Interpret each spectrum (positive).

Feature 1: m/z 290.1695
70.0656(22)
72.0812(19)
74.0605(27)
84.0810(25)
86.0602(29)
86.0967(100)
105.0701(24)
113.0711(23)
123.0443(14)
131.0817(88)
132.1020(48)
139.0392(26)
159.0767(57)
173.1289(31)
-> Ion C12H24N3O5+, likely [M+H]+ of C12H23N3O5; structure open. Class: Carboxylic acids and derivatives. Estimated probability 0.95. Eluted at 43 s.
Chance of each structure for C12H23N3O5 [M+H]+: 0.14 Gly-Thr-Leu, CC(C)CC(NC(=O)C(NC(=O)CN)C(C)O)C(=O)O | 0.03 Gly-Thr-Ile, CCC(C)C(NC(=O)C(NC(=O)CN)C(C)O)C(=O)O | 0.83 something else
Fragment ions: 173.1289 C8H17N2O2+ | 159.0767 C6H11N2O3+ | 139.0392 C7H7O3+ | 132.1020 C6H14NO2+ | 131.0817 C5H11N2O2+ | 123.0443 C7H7O2+ | 113.0711 C5H9N2O+ | 105.0701 C8H9+ | 86.0967 C5H12N+ | 86.0602 C4H8NO+ | 84.0810 C5H10N+ | 74.0605 C3H8NO+ | 72.0812 C4H10N+ | 70.0656 C4H8N+

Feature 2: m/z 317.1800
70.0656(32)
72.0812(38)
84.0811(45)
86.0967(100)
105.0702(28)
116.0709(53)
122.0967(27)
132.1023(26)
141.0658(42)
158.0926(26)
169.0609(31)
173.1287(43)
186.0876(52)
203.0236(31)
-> Ion C13H25N4O5+, likely [M+H]+ of C13H24N4O5; structure open. Estimated probability 0.94. Eluted at 44 s.
Fragment ions: 186.0876 C7H12N3O3+ | 173.1287 C8H17N2O2+ | 169.0609 C7H9N2O3+ | 158.0926 C6H12N3O2+ | 141.0658 C6H9N2O2+ | 132.1023 C6H14NO2+ | 122.0967 C8H12N+ | 116.0709 C5H10NO2+ | 105.0702 C8H9+ | 86.0967 C5H12N+ | 84.0811 C5H10N+ | 72.0812 C4H10N+ | 70.0656 C4H8N+

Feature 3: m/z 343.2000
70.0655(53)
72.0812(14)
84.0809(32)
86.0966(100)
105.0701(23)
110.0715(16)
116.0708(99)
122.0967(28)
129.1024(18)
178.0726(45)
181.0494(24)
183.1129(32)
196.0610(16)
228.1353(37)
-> Ion C15H27N4O5+, likely [M+H]+ of C15H26N4O5; structure open. Estimated probability 0.95. Eluted at 46 s.
Chance of each structure for C15H26N4O5 [M+H]+: 0.48 Leu-Asn-Pro, CC(C)CC(N)C(=O)NC(CC(N)=O)C(=O)N1CCCC1C(=O)O | 0.03 Ile-Asn-Pro, CCC(C)C(N)C(=O)NC(CC(N)=O)C(=O)N1CCCC1C(=O)O | 0.49 something else
Fragment ions: 228.1353 C10H18N3O3+ | 196.0610 C9H10NO4+ | 183.1129 C9H15N2O2+ | 181.0494 C9H9O4+ | 129.1024 C6H13N2O+ | 122.0967 C8H12N+ | 116.0708 C5H10NO2+ | 110.0715 C5H8N3+ | 105.0701 C8H9+ | 86.0966 C5H12N+ | 84.0809 C5H10N+ | 72.0812 C4H10N+ | 70.0655 C4H8N+

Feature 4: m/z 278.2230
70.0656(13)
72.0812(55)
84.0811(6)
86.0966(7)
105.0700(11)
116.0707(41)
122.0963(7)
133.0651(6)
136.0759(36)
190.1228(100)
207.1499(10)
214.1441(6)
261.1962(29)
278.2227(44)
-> Ion C16H28N3O+, likely [M+H]+ of C16H27N3O; structure open. Estimated probability 0.91. Eluted at 48 s.
Chance of each structure for C16H27N3O [M+H]+: 0.14 NCCCCNCCCNC(=O)CCc1ccccc1 (in silico) | 0.05 CCc1ccc(C(=O)NCCCNCCCCN)cc1 (in silico) | 0.03 NCCCNCCCCNC(=O)CCc1ccccc1 (in silico) | 0.78 something else
Fragment ions: 278.2227 C16H28N3O+ precursor | 261.1962 C16H25N2O+ (NH3 lost) | 207.1499 C12H19N2O+ (C4H9N lost) | 190.1228 C12H16NO+ (C4H12N2 lost) | 136.0759 C8H10NO+ | 133.0651 C9H9O+ | 122.0963 C8H12N+ | 105.0700 C8H9+ | 86.0966 C5H12N+ | 84.0811 C5H10N+ | 72.0812 C4H10N+ | 70.0656 C4H8N+

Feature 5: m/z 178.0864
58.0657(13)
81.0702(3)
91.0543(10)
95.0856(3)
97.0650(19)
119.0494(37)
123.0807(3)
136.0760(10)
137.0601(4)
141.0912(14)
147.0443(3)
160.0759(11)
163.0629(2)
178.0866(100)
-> The ion is C10H12NO2+. Estimated probability 0.99. Eluted at 49 s.
Chance of each structure for C10H13NO3 [M+H-H2O]+: 0.19 N-Acetyldopamine, CC(=O)NCCc1ccc(O)c(O)c1 | 0.81 something else
Fragment ions: 178.0866 C10H12NO2+ precursor | 160.0759 C10H10NO+ (H2O lost) | 147.0443 C9H7O2+ (CH5N lost) | 137.0601 C8H9O2+ (C2H3N lost) | 136.0760 C8H10NO+ (C2H2O lost) | 123.0807 C8H11O+ (C2HNO lost) | 119.0494 C8H7O+ (C2H5NO lost) | 97.0650 C6H9O+ (C4H3NO lost) | 95.0856 C7H11+ (C3HNO2 lost) | 91.0543 C7H7+ (C3H5NO2 lost) | 81.0702 C6H9+ (C4H3NO2 lost) | 58.0657 C3H8N+

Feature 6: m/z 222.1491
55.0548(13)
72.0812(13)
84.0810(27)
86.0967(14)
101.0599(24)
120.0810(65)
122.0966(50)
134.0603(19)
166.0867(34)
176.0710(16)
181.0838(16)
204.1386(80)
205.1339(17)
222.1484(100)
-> The ion is C13H20NO2+. Estimated probability 0.98. Eluted at 59 s.
Fragment ions: 222.1484 C13H20NO2+ precursor | 204.1386 C13H18NO+ (H2O lost) | 166.0867 C9H12NO2+ (C4H8 lost) | 134.0603 C8H8NO+ (C5H12O lost) | 122.0966 C8H12N+ | 120.0810 C8H10N+ | 101.0599 C5H9O2+ | 86.0967 C5H12N+ | 84.0810 C5H10N+ | 72.0812 C4H10N+ | 55.0548 C4H7+

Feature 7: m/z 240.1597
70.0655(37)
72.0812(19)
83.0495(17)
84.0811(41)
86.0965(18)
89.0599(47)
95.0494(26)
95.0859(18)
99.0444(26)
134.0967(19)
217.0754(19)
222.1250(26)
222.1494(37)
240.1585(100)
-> The ion is C13H22NO3+. Estimated probability 0.99. Eluted at 59 s.
Fragment ions: 240.1585 C13H22NO3+ precursor | 222.1494 C13H20NO2+ (H2O lost) | 222.1250 C13H18O3+• | 134.0967 C9H12N+ | 99.0444 C5H7O2+ | 95.0859 C7H11+ | 95.0494 C6H7O+ | 86.0965 C5H12N+ | 84.0811 C5H10N+ | 83.0495 C5H7O+ | 72.0812 C4H10N+ | 70.0655 C4H8N+

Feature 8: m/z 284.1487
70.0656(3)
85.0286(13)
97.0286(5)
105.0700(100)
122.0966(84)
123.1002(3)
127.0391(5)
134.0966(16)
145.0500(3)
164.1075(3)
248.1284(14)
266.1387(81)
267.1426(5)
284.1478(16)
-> Ion C14H22NO5+, likely [M+H]+ of C14H21NO5; structure open. Estimated probability 0.99. Eluted at 59 s.
Chance of each structure for C14H21NO5 [M+H]+: 0.16 OCC1OC(NCCc2ccccc2)C(O)C(O)C1O (in silico) | 0.84 something else
Fragment ions: 284.1478 C14H22NO5+ precursor | 266.1387 C14H20NO4+ (H2O lost) | 248.1284 C14H18NO3+ (2 H2O lost) | 134.0966 C9H12N+ | 127.0391 C6H7O3+ | 122.0966 C8H12N+ | 105.0700 C8H9+ | 97.0286 C5H5O2+ | 85.0286 C4H5O2+

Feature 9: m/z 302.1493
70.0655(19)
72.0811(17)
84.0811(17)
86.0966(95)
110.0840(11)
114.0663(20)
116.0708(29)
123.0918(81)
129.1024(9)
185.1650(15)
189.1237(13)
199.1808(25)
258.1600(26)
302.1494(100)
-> Level 4: C16H19N3O3 | [M+H]+. Eluted at 69 s.
Fragment ions: 302.1494 C16H20N3O3+ precursor | 258.1600 C15H20N3O+ (CO2 lost) | 129.1024 C6H13N2O+ | 123.0918 C7H11N2+ | 116.0708 C5H10NO2+ | 114.0663 C4H8N3O+ | 86.0966 C5H12N+ | 84.0811 C5H10N+ | 72.0811 C4H10N+ | 70.0655 C4H8N+

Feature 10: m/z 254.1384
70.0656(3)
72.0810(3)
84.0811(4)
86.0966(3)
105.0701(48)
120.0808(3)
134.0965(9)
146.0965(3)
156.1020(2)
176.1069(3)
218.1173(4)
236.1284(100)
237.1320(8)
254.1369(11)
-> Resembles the [M+H]+ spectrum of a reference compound (OCC(O)C(O)C(O)CNCCc1ccccc1, m/z 256.1543); the precursor differs by -H2. That gives C13H19NO4 ([M+H]+). Most simply two fewer hydrogens (one more ring or double bond), position undetermined. The formula is firmer than the structure. Eluted at 70 s.
Fragment ions: 254.1369 C13H20NO4+ precursor | 236.1284 C13H18NO3+ (H2O lost) | 218.1173 C13H16NO2+ (2 H2O lost) | 146.0965 C10H12N+ | 134.0965 C9H12N+ | 120.0808 C8H10N+ | 105.0701 C8H9+

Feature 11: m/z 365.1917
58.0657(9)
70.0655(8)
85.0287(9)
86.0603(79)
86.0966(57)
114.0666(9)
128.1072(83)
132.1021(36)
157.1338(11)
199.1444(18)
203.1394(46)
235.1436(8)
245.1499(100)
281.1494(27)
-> Ion C15H29N2O8+, likely [M+H]+ of C15H28N2O8; structure open. Class: Carboxylic acids and derivatives. Estimated probability 0.96. Eluted at 71 s.
Fragment ions: 281.1494 C14H21N2O4+ (CH8O4 lost) | 245.1499 C11H21N2O4+ | 235.1436 C13H19N2O2+ | 203.1394 C9H19N2O3+ | 199.1444 C10H19N2O2+ | 157.1338 C8H17N2O+ | 132.1021 C6H14NO2+ | 128.1072 C7H14NO+ | 86.0966 C5H12N+ | 86.0603 C4H8NO+ | 85.0287 C4H5O2+ | 70.0655 C4H8N+ | 58.0657 C3H8N+

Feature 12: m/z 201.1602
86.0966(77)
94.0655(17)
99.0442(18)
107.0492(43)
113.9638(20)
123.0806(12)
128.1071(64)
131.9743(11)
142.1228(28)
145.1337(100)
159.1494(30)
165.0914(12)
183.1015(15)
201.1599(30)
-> Ion C10H21N2O2+, likely [M+H]+ of C10H20N2O2; structure open. Class: Carboxylic acids and derivatives. Estimated probability 0.99. Eluted at 72 s.
Chance of each structure for C10H20N2O2 [M+H]+: 0.20 CCC(=O)NCCCCCNC(C)=O (in silico) | 0.80 something else
Fragment ions: 201.1599 C10H21N2O2+ precursor | 159.1494 C8H19N2O+ (C2H2O lost) | 145.1337 C7H17N2O+ (C3H4O lost) | 142.1228 C8H16NO+ (C2H5NO lost) | 128.1071 C7H14NO+ (C3H7NO lost) | 123.0806 C8H11O+ (C2H10N2O lost) | 107.0492 C7H7O+ (C3H14N2O lost) | 99.0442 C5H7O2+ | 94.0655 C6H8N+ | 86.0966 C5H12N+

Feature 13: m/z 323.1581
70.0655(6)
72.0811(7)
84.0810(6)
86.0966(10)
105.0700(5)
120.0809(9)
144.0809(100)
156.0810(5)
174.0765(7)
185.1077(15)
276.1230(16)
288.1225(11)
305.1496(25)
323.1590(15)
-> Ion C16H23N2O5+, likely [M+H]+ of C16H22N2O5; structure open. Estimated probability 0.98. Eluted at 78 s.
Fragment ions: 323.1590 C16H23N2O5+ precursor | 305.1496 C16H21N2O4+ (H2O lost) | 288.1225 C16H18NO4+ (H2O + NH3 lost) | 276.1230 C15H18NO4+ (CH5NO lost) | 185.1077 C12H13N2+ | 174.0765 C7H12NO4+ | 156.0810 C11H10N+ | 144.0809 C10H10N+ | 120.0809 C8H10N+ | 105.0700 C8H9+ | 86.0966 C5H12N+ | 84.0810 C5H10N+ | 72.0811 C4H10N+ | 70.0655 C4H8N+

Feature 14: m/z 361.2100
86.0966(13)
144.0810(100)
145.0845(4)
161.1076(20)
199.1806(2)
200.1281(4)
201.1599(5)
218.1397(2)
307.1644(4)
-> Ion C20H29N2O4+, likely [M+H]+ of C20H28N2O4; structure open. Estimated probability 0.94. Eluted at 79 s.
Chance of each structure for C20H28N2O4 [M+H]+: 0.14 O=C(CCCCCCCC(O)C(=O)O)NCCc1c[nH]c2ccccc12 (in silico) | 0.05 O=C(O)CCCCCCC(O)CC(=O)NCCc1c[nH]c2ccccc12 (in silico) | 0.81 something else
Fragment ions: 201.1599 C10H21N2O2+ | 200.1281 C10H18NO3+ | 161.1076 C10H13N2+ | 144.0810 C10H10N+ | 86.0966 C5H12N+

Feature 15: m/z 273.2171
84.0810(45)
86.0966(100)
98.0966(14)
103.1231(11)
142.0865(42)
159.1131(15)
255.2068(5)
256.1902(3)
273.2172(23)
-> Ion C14H29N2O3+, likely [M+H]+ of C14H28N2O3; structure open. Estimated probability 0.89. Eluted at 79 s.
Fragment ions: 273.2172 C14H29N2O3+ precursor | 255.2068 C14H27N2O2+ (H2O lost) | 159.1131 C7H15N2O2+ | 142.0865 C7H12NO2+ | 103.1231 C5H15N2+ | 98.0966 C6H12N+ | 86.0966 C5H12N+ | 84.0810 C5H10N+

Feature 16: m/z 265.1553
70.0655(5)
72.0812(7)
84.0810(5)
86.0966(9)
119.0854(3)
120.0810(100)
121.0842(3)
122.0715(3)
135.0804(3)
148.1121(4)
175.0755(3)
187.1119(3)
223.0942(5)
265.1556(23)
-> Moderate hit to Phenylalanylvaline, c1cccc(CC(N)C(=O)NC(C(=O)O)C(C)C)c1; C14H20N2O3 as [M+H]+. The formula is firmer than the structure. (Carboxylic acids and derivatives). Eluted at 89 s.
Fragment ions: 265.1556 C14H21N2O3+ precursor | 120.0810 C8H10N+ | 86.0966 C5H12N+ | 84.0810 C5H10N+ | 72.0812 C4H10N+ | 70.0655 C4H8N+

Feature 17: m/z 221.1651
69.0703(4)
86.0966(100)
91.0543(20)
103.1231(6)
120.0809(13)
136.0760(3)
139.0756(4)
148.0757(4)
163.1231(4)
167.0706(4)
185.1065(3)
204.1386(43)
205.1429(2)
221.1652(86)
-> Ion C13H21N2O+, likely [M+H]+ of C13H20N2O; structure open. Class: Benzene and substituted derivatives. Estimated probability 0.99. Eluted at 94 s.
Chance of each structure for C13H20N2O [M+H]+: 0.23 N-(5-aminopentyl)-2-phenylacetamide, NCCCCCNC(=O)Cc1ccccc1 (in silico) | 0.77 something else
Fragment ions: 221.1652 C13H21N2O+ precursor | 204.1386 C13H18NO+ (NH3 lost) | 163.1231 C10H15N2+ (C3H6O lost) | 120.0809 C8H10N+ | 103.1231 C5H15N2+ | 91.0543 C7H7+ | 86.0966 C5H12N+ | 69.0703 C5H9+

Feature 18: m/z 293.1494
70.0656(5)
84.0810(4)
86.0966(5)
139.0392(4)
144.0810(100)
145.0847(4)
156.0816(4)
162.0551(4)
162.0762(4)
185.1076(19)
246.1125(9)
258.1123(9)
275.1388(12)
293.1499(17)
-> Ion C15H21N2O4+, likely [M+H]+ of C15H20N2O4; structure open. Estimated probability 0.77. Eluted at 94 s.
Chance of each structure for C15H20N2O4 [M+H]+: 0.08 2-[2-(1H-indol-3-yl)ethylamino]oxane-3,4,5-triol, OC1COC(NCCc2c[nH]c3ccccc23)C(O)C1O | 0.08 OCC(O)C(O)C(O)C1NCCc2c1[nH]c1ccccc21 (in silico) | 0.84 something else
Fragment ions: 293.1499 C15H21N2O4+ precursor | 275.1388 C15H19N2O3+ (H2O lost) | 258.1123 C15H16NO3+ (H2O + NH3 lost) | 246.1125 C14H16NO3+ (CH5NO lost) | 185.1076 C12H13N2+ | 162.0762 C6H12NO4+ | 156.0816 C11H10N+ | 144.0810 C10H10N+ | 139.0392 C7H7O3+ | 86.0966 C5H12N+ | 84.0810 C5H10N+ | 70.0656 C4H8N+

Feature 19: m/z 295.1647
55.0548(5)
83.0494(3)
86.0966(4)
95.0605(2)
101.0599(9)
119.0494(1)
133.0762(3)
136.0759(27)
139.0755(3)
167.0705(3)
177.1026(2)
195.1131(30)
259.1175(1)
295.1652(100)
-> The ion is C15H23N2O4+. Estimated probability 1.00. Eluted at 105 s.
Fragment ions: 295.1652 C15H23N2O4+ precursor | 195.1131 C10H15N2O2+ | 177.1026 C10H13N2O+ | 167.0705 C9H11O3+ | 139.0755 C8H11O2+ | 136.0759 C8H10NO+ | 133.0762 C8H9N2+ | 119.0494 C8H7O+ | 101.0599 C5H9O2+ | 95.0605 C5H7N2+ | 86.0966 C5H12N+ | 83.0494 C5H7O+ | 55.0548 C4H7+

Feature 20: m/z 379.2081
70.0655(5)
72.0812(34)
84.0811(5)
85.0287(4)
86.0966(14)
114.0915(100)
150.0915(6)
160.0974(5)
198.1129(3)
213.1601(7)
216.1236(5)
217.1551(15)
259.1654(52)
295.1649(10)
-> Ion C16H31N2O8+, likely [M+H]+ of C16H30N2O8; structure open. Class: Carboxylic acids and derivatives. Estimated probability 0.98. Eluted at 110 s.
Fragment ions: 295.1649 C15H23N2O4+ (CH8O4 lost) | 259.1654 C12H23N2O4+ | 217.1551 C10H21N2O3+ | 216.1236 C10H18NO4+ | 213.1601 C11H21N2O2+ | 160.0974 C7H14NO3+ | 150.0915 C9H12NO+ | 114.0915 C6H12NO+ | 86.0966 C5H12N+ | 85.0287 C4H5O2+ | 84.0811 C5H10N+ | 72.0812 C4H10N+ | 70.0655 C4H8N+

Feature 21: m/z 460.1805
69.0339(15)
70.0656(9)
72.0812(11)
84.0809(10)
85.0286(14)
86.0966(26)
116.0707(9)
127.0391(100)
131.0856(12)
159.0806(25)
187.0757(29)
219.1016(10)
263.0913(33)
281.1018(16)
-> The ion is C20H30NO11+. Estimated probability 0.99. Eluted at 112 s.
Fragment ions: 281.1018 C14H17O6+ | 263.0913 C14H15O5+ | 219.1016 C13H15O3+ | 187.0757 C12H11O2+ | 159.0806 C11H11O+ | 131.0856 C10H11+ | 127.0391 C6H7O3+ | 85.0286 C4H5O2+ | 69.0339 C4H5O+

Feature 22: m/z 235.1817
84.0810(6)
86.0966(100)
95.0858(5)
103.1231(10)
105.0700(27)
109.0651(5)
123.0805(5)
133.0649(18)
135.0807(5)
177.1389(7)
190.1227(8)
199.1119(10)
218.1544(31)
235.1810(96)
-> Ion C14H23N2O+, likely [M+H]+ of C14H22N2O; structure open. Estimated probability 0.91. Eluted at 123 s.
Chance of each structure for C14H22N2O [M+H]+: 0.13 N-(5-aminopentyl)-3-phenylpropanamide, NCCCCCNC(=O)CCc1ccccc1 (in silico) | 0.04 N-(5-aminopentyl)-2-(4-methylphenyl)acetamide, Cc1ccc(CC(=O)NCCCCCN)cc1 | 0.83 something else
Fragment ions: 235.1810 C14H23N2O+ precursor | 218.1544 C14H20NO+ (NH3 lost) | 190.1227 C12H16NO+ (C2H7N lost) | 177.1389 C11H17N2+ (C3H6O lost) | 135.0807 C9H11O+ | 133.0649 C9H9O+ | 123.0805 C8H11O+ | 109.0651 C7H9O+ | 105.0700 C8H9+ | 103.1231 C5H15N2+ | 95.0858 C7H11+ | 86.0966 C5H12N+ | 84.0810 C5H10N+

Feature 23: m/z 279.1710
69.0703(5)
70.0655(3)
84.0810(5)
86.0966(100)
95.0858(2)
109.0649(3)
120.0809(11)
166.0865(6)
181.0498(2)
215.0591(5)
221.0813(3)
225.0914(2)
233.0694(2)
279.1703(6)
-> Level 3: C15H22N2O3 | [M+H]+ | H-Leu-Phe-OH or isomer | CC(C)CC(N)C(=O)NC(Cc1ccccc1)C(=O)O. Belongs to Organic acids and derivatives / Carboxylic acids and derivatives. Eluted at 131 s.
Fragment ions: 279.1703 C15H23N2O3+ precursor | 166.0865 C9H12NO2+ | 120.0809 C8H10N+ | 86.0966 C5H12N+ | 69.0703 C5H9+

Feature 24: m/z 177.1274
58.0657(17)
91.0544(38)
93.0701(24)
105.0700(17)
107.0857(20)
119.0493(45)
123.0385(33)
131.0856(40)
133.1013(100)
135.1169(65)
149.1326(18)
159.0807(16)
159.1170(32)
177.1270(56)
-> The ion is C12H17O+. Estimated probability 1.00. Eluted at 133 s.
Fragment ions: 177.1270 C12H17O+ precursor | 159.1170 C12H15+ (H2O lost) | 149.1326 C11H17+ (CO lost) | 135.1169 C10H15+ (C2H2O lost) | 133.1013 C10H13+ (C2H4O lost) | 131.0856 C10H11+ (C2H6O lost) | 119.0493 C8H7O+ (C4H10 lost) | 107.0857 C8H11+ (C4H6O lost) | 105.0700 C8H9+ (C4H8O lost) | 93.0701 C7H9+ (C5H8O lost) | 91.0544 C7H7+ (C5H10O lost)

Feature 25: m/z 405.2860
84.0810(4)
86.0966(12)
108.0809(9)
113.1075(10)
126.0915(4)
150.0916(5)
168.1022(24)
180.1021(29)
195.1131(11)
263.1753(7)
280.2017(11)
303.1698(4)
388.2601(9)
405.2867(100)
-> Ion formula probably C22H37N4O3+. Estimated probability 0.78. Eluted at 135 s.
Fragment ions: 405.2867 C22H37N4O3+ precursor | 388.2601 C22H34N3O3+ (NH3 lost) | 303.1698 C17H23N2O3+ | 280.2017 C15H26N3O2+ | 263.1753 C15H23N2O2+ | 195.1131 C10H15N2O2+ | 180.1021 C10H14NO2+ | 168.1022 C9H14NO2+ | 150.0916 C9H12NO+ | 126.0915 C7H12NO+ | 113.1075 C6H13N2+ | 108.0809 C7H10N+ | 86.0966 C5H12N+ | 84.0810 C5H10N+

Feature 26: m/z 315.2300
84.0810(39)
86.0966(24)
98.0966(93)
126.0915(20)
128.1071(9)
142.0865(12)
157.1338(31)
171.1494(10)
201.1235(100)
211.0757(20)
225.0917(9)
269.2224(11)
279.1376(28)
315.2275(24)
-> The ion is C16H31N2O4+. Class: Carboxylic acids and derivatives. Estimated probability 0.95. Eluted at 140 s.
Fragment ions: 315.2275 C16H31N2O4+ precursor | 269.2224 C15H29N2O2+ (CH2O2 lost) | 201.1235 C9H17N2O3+ | 171.1494 C9H19N2O+ | 157.1338 C8H17N2O+ | 142.0865 C7H12NO2+ | 128.1071 C7H14NO+ | 126.0915 C7H12NO+ | 98.0966 C6H12N+ | 86.0966 C5H12N+ | 84.0810 C5H10N+

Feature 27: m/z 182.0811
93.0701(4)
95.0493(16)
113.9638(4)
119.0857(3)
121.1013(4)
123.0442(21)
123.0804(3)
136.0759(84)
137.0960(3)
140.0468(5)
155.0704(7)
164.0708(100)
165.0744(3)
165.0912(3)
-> The ion is C9H12NO3+. Estimated probability 0.99. Eluted at 141 s.
Fragment ions: 164.0708 C9H10NO2+ (H2O lost) | 155.0704 C8H11O3+ (HCN lost) | 136.0759 C8H10NO+ (CH2O2 lost) | 123.0442 C7H7O2+ (C2H5NO lost) | 95.0493 C6H7O+ (C3H5NO2 lost)

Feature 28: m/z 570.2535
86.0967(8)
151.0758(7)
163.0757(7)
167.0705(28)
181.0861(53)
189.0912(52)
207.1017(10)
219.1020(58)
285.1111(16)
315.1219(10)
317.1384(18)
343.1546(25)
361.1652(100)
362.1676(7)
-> The ion is C27H40NO12+. Class: 2-arylbenzofuran flavonoids. Estimated probability 1.00. Eluted at 150 s.
Fragment ions: 361.1652 C20H25O6+ | 343.1546 C20H23O5+ | 317.1384 C18H21O5+ | 315.1219 C18H19O5+ | 285.1111 C17H17O4+ | 219.1020 C13H15O3+ | 207.1017 C12H15O3+ | 189.0912 C12H13O2+ | 181.0861 C10H13O3+ | 167.0705 C9H11O3+ | 163.0757 C10H11O2+ | 151.0758 C9H11O2+

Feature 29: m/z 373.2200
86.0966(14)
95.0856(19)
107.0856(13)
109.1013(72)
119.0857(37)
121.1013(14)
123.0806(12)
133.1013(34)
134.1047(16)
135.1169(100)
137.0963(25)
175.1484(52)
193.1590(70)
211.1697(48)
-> [M+H]+ of C19H32O7; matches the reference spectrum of CC1=C(CCC(C)OC2OC(CO)C(O)C(O)C2O)C(C)(C)CC(=O)C1. Alternative with the same formula: 3,5,5-Trimethyl-4-[3-(beta-D-glucopyranosyloxy)butyl]-2-cyclohexene-1-one (CC1=CC(=O)CC(C)(C)C1CCC(C)OC1OC(CO)C(O)C(O)C1O). Eluted at 154 s.
Fragment ions: 211.1697 C13H23O2+ | 193.1590 C13H21O+ | 175.1484 C13H19+ | 137.0963 C9H13O+ | 135.1169 C10H15+ | 133.1013 C10H13+ | 123.0806 C8H11O+ | 119.0857 C9H11+ | 109.1013 C8H13+ | 107.0856 C8H11+ | 95.0856 C7H11+

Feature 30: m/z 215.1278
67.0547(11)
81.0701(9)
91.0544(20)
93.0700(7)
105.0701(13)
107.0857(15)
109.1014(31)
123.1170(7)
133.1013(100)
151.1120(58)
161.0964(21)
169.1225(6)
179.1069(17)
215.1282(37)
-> Tentative: 2-Undecenedioic acid (C11H18O4, [M+H]+), O=C(O)C=CCCCCCCCC(=O)O, or a close isomer. Shorthand FA 11:2;O2. Compound class: Fatty Acyls. Eluted at 161 s.
Fragment ions: 215.1282 C11H19O4+ precursor | 151.1120 C10H15O+ (CH2O2 + H2O lost) | 133.1013 C10H13+ (CH6O4 lost) | 123.1170 C9H15+ (C2H4O4 lost) | 109.1014 C8H13+ | 107.0857 C8H11+ | 105.0701 C8H9+ | 93.0700 C7H9+ | 91.0544 C7H7+ | 81.0701 C6H9+

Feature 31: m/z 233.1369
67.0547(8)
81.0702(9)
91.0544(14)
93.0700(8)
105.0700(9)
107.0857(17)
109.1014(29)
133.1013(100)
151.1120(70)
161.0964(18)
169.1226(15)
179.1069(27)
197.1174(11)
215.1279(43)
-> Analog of Hydroxysebacic acid (O=C(O)CCCCCCC(O)CC(=O)O); mass difference +14.0157, +CH2. Ion C11H21O5+, neutral C11H20O5. Likely change: one more CH2 (methylated form or homolog). The formula is firmer than the structure. Eluted at 162 s.
Fragment ions: 215.1279 C11H19O4+ (H2O lost) | 197.1174 C11H17O3+ (2 H2O lost) | 179.1069 C11H15O2+ (3 H2O lost) | 169.1226 C10H17O2+ (CH2O2 + H2O lost) | 161.0964 C11H13O+ (H8O4 lost) | 151.1120 C10H15O+ (CH6O4 lost) | 133.1013 C10H13+ | 109.1014 C8H13+ | 107.0857 C8H11+ | 105.0700 C8H9+ | 93.0700 C7H9+ | 91.0544 C7H7+ | 81.0702 C6H9+ | 67.0547 C5H7+

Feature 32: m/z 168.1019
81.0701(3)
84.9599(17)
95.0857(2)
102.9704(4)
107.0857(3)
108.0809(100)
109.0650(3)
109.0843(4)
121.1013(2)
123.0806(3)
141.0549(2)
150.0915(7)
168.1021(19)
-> Ion C9H14NO2+, likely [M+H]+ of C9H13NO2; structure open. Estimated probability 0.97. Eluted at 171 s.
Fragment ions: 168.1021 C9H14NO2+ precursor | 150.0915 C9H12NO+ (H2O lost) | 108.0809 C7H10N+ (C2H4O2 lost)

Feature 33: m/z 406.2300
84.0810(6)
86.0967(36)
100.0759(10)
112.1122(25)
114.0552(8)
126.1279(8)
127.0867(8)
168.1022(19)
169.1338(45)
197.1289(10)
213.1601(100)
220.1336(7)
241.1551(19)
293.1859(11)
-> Ion C21H32N3O5+, likely [M+H]+ of C21H31N3O5; structure open. Estimated probability 0.94. Eluted at 177 s.
Fragment ions: 293.1859 C16H25N2O3+ | 241.1551 C12H21N2O3+ | 220.1336 C13H18NO2+ | 213.1601 C11H21N2O2+ | 197.1289 C10H17N2O2+ | 169.1338 C9H17N2O+ | 168.1022 C9H14NO2+ | 127.0867 C6H11N2O+ | 126.1279 C8H16N+ | 114.0552 C5H8NO2+ | 112.1122 C7H14N+ | 100.0759 C5H10NO+ | 86.0967 C5H12N+ | 84.0810 C5H10N+

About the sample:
Organism or sample type: Homo sapiens
MS platform: Q Exactive
Study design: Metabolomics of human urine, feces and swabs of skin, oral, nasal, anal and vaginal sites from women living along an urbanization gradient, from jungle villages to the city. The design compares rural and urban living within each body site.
Clinical group: healthy
Method: C18 positive ESI, Q Exactive
Extract: ethanol-water (9:1)
Material: feces
Dataset: Amerindians UrbanizationGradient
